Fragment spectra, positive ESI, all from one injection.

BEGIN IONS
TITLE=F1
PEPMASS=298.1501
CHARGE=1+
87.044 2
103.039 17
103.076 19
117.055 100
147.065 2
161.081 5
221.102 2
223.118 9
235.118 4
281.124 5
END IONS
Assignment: Ion formula C11H24NO8+; adduct and structure open. Elutes at 3.5 min.

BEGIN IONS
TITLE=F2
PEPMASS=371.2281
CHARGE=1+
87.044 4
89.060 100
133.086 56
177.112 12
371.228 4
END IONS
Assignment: Ion formula C16H35O9+; adduct and structure open. Elutes at 3.6 min.

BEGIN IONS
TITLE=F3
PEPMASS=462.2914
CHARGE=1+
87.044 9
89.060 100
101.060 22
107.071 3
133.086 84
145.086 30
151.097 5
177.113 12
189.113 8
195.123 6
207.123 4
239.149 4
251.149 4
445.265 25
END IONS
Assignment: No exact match. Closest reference: undecaethylene glycol, OCCOCCOCCOCCOCCOCCOCCOCCOCCOCCOCCO ([M+NH4]+ 520.3328), shifted by -58.0419 (-C3H6O). Formula C19H40O11, [M+NH4]+. The formula is firmer than the structure. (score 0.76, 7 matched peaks). Elutes at 3.6 min.

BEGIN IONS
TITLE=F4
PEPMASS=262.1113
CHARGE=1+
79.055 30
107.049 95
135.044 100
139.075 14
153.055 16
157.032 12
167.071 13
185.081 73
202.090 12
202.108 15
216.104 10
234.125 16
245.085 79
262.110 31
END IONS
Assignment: Ion formula C11H20NO4S+; adduct and structure open. Elutes at 3.6 min.

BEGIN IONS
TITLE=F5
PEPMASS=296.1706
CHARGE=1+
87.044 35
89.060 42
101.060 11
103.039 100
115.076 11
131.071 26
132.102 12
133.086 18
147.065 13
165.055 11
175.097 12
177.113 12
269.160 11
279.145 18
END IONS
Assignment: Ion formula C12H26NO7+; adduct and structure open. Elutes at 3.6 min.

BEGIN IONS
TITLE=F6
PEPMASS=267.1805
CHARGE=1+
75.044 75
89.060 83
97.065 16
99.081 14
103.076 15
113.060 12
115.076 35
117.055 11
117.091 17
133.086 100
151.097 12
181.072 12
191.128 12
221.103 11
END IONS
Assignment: Ion C12H27O6+, likely [M+H]+ of C12H26O6; structure open. Elutes at 3.6 min.

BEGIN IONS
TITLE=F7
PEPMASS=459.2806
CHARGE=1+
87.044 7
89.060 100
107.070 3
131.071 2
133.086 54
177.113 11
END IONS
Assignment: Ion formula C20H43O11+; adduct and structure open. Elutes at 3.7 min.

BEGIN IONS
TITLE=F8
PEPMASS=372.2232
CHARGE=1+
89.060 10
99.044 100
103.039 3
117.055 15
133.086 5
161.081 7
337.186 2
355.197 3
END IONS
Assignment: Ion C15H34NO9+, likely [M+NH4]+ of C15H30O9; structure open. Elutes at 3.7 min.
Ranked candidates for C15H30O9 [M+NH4]+: O=C(O)CCOCCOCCOCCOCCOCCOCCO: 0.30 | not listed: 0.70

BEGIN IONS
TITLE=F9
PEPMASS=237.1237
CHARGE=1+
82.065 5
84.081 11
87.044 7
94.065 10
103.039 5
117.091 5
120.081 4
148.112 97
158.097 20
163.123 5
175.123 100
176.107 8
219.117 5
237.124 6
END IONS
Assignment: Ion formula C12H17N2O3+; adduct and structure open. Elutes at 3.7 min.
Ranked candidates for C12H18N2O4 [M+H-H2O]+: pyrraline, NC(CCCCn1c(C=O)ccc1CO)C(=O)O: 0.25 | not listed: 0.75

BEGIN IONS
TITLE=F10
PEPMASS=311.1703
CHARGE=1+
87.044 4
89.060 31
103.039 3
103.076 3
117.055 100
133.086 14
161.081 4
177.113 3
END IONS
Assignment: Ion formula C13H27O8+; adduct and structure open. Elutes at 3.7 min.

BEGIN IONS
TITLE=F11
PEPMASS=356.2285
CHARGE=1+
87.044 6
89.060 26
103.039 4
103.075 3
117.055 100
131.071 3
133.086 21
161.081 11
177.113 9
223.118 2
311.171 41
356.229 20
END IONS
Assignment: Ion C15H34NO8+, likely [M+NH4]+ of C15H30O8; structure open. Elutes at 3.7 min.
Ranked candidates for C15H30O8 [M+NH4]+: CCOCCOCCOCCOCCOCCOCC(=O)OC: 0.30 | CCOC(=O)CCOCCOCCOCCOCCOCCO: 0.04 | not listed: 0.66

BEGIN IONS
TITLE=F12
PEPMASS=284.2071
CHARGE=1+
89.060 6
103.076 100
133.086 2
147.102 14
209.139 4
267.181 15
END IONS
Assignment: Ion C12H30NO6+, likely [M+NH4]+ of C12H26O6; structure open. Elutes at 3.8 min.
Ranked candidates for C12H26O6 [M+NH4]+: 2,5,8,11,14,17-Hexaoxaoctadecane, COCCOCCOCCOCCOCCOC: 0.30 | COCCOCCOCCOCCOCCCO: 0.13 | COCCOCCOCCOCCOCC(C)O: 0.04 | not listed: 0.53

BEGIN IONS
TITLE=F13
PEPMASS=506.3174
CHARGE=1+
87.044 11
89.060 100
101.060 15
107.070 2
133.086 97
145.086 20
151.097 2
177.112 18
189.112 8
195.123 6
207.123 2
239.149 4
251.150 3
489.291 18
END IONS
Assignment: Level 3: related to the [M+NH4]+ ion of undecaethylene glycol, OCCOCCOCCOCCOCCOCCOCCOCCOCCOCCOCCO, with -CH2 (-14.0157 Da). Ion C21H48NO12+, neutral C21H44O12. The formula is firmer than the structure. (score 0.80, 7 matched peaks). Elutes at 3.8 min.

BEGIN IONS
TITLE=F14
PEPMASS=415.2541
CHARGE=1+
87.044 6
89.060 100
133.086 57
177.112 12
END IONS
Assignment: Formula C18H38O10, ion [M+H]+. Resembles Nonaethylene glycol (OCCOCCOCCOCCOCCOCCOCCOCCOCCO) but not peak for peak; possibly an isomer. Elutes at 3.8 min.

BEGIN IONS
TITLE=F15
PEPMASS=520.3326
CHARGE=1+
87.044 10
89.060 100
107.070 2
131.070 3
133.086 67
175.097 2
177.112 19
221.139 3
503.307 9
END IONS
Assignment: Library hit: undecaethylene glycol; C22H46O12; [M+NH4]+; OCCOCCOCCOCCOCCOCCOCCOCCOCCOCCOCCO. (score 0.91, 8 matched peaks). Elutes at 3.9 min.

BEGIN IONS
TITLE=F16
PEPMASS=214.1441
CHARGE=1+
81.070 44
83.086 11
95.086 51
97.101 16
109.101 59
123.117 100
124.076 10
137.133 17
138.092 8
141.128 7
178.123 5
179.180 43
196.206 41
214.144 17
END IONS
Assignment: Ion formula C11H20NO3+; adduct and structure open. Elutes at 3.9 min.

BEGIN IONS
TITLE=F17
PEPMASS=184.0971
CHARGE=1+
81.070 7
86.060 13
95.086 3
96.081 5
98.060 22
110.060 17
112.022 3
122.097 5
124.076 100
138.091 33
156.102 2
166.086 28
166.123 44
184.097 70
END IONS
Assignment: Ion formula C9H14NO3+; adduct and structure open. Elutes at 3.9 min.

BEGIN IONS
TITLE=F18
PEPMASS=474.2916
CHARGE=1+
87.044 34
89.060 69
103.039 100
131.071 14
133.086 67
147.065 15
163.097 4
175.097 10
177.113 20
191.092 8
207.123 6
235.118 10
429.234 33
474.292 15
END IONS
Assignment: Ion C20H44NO11+, likely [M+NH4]+ of C20H40O11; structure open. Elutes at 3.9 min.
Ranked candidates for C20H40O11 [M+NH4]+: CCOC(=O)COCCOCCOCCOCCOCCOCCOCCOCCO (in silico): 0.19 | not listed: 0.81

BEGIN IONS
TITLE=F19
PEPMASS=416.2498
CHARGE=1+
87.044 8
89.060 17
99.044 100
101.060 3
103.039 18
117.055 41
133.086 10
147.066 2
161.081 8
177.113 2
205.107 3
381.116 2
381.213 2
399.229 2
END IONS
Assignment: Ion C17H38NO10+, likely [M+NH4]+ of C17H34O10; structure open. Elutes at 4.0 min.

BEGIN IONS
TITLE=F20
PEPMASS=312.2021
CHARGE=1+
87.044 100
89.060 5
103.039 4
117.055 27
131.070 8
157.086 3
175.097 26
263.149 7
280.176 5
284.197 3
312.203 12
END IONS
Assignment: Ion C13H30NO7+, likely [M+NH4]+ of C13H26O7; structure open. Elutes at 4.0 min.
Ranked candidates for C13H26O7 [M+NH4]+: 2-methoxy-1,4,7,10,13,16-hexaoxacyclooctadecane, COC1COCCOCCOCCOCCOCCO1: 0.06 | COCCOCCOCCOCCOCCC(=O)OC: 0.05 | COCCOCCOCCOCCOCCOC(C)=O: 0.03 | not listed: 0.86

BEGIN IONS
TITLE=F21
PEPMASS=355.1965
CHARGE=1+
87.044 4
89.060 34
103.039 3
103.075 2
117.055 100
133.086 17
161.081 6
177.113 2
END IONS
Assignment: Ion formula C15H31O9+; adduct and structure open. Elutes at 4.0 min.

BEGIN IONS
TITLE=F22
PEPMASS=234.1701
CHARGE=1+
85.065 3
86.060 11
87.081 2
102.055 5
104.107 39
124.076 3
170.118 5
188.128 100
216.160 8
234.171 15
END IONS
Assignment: Ion formula C11H24NO4+; adduct and structure open. Elutes at 4.0 min.

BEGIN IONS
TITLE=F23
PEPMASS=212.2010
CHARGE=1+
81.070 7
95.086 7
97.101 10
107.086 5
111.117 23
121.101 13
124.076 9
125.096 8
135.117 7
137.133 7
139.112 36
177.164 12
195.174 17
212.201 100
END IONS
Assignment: Ion formula C13H26NO+; adduct and structure open. Elutes at 4.1 min.

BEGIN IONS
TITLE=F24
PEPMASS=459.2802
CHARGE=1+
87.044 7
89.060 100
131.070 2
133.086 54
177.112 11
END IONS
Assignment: Ion formula C20H43O11+; adduct and structure open. Elutes at 4.1 min.

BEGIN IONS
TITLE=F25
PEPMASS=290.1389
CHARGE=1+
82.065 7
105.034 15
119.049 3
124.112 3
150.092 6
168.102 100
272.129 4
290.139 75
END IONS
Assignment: [M+H]+ of Benzoylecgonine (C16H19NO4); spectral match. CN1C2CCC1C(C(=O)O)C(OC(=O)c1ccccc1)C2. Elutes at 4.1 min.

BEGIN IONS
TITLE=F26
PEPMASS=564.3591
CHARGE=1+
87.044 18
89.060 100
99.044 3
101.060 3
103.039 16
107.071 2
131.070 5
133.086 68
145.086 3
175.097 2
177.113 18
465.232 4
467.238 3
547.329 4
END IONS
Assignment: C24H50O13, [M+NH4]+: dodecaethylene glycol or an isomer (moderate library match). OCCOCCOCCOCCOCCOCCOCCOCCOCCOCCOCCOCCO. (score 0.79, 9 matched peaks). Elutes at 4.1 min.

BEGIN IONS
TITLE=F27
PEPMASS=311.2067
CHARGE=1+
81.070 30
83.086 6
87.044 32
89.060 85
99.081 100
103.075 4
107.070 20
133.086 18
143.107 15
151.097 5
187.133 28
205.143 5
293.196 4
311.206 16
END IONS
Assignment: Ion C14H31O7+, likely [M+H]+ of C14H30O7; structure open. Elutes at 4.1 min.

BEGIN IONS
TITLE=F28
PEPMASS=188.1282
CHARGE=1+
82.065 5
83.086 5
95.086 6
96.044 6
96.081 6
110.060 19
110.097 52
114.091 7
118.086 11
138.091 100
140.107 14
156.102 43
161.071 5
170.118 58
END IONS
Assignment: Ion formula C9H18NO3+; adduct and structure open. Possibly formed in the source. Elutes at 4.1 min.

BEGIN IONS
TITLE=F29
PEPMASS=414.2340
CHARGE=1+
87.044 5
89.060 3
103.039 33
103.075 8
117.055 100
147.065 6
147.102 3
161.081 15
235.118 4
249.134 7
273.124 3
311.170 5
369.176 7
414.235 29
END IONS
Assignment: Ion C17H36NO10+, likely [M+NH4]+ of C17H32O10; structure open. Likely class: Carboxylic acids and derivatives. Elutes at 4.2 min.
Ranked candidates for C17H32O10 [M+NH4]+: COC(=O)CCOCCOCCOCCOCCOCCOCC(=O)OC: 0.19 | COC(=O)CCOCCOCCOCCOCCOCCOCCC(=O)O: 0.09 | CCOC(=O)COCCOCCOCCOCCOCCOCC(=O)OC (in silico): 0.08 | not listed: 0.64

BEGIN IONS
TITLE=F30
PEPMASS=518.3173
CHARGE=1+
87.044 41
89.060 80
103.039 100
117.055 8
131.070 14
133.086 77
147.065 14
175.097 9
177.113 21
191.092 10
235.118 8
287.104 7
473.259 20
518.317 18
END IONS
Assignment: Ion C22H48NO12+, likely [M+NH4]+ of C22H44O12; structure open. Elutes at 4.2 min.
Ranked candidates for C22H44O12 [M+NH4]+: CCOC(=O)COCCOCCOCCOCCOCCOCCOCCOCCOCCO (in silico): 0.20 | COC(=O)CCOCCOCCOCCOCCOCCOCCOCCOCCOCCO: 0.03 | not listed: 0.77

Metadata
Source given for the study: environmental samples
Instrument: Q Exactive
Preparation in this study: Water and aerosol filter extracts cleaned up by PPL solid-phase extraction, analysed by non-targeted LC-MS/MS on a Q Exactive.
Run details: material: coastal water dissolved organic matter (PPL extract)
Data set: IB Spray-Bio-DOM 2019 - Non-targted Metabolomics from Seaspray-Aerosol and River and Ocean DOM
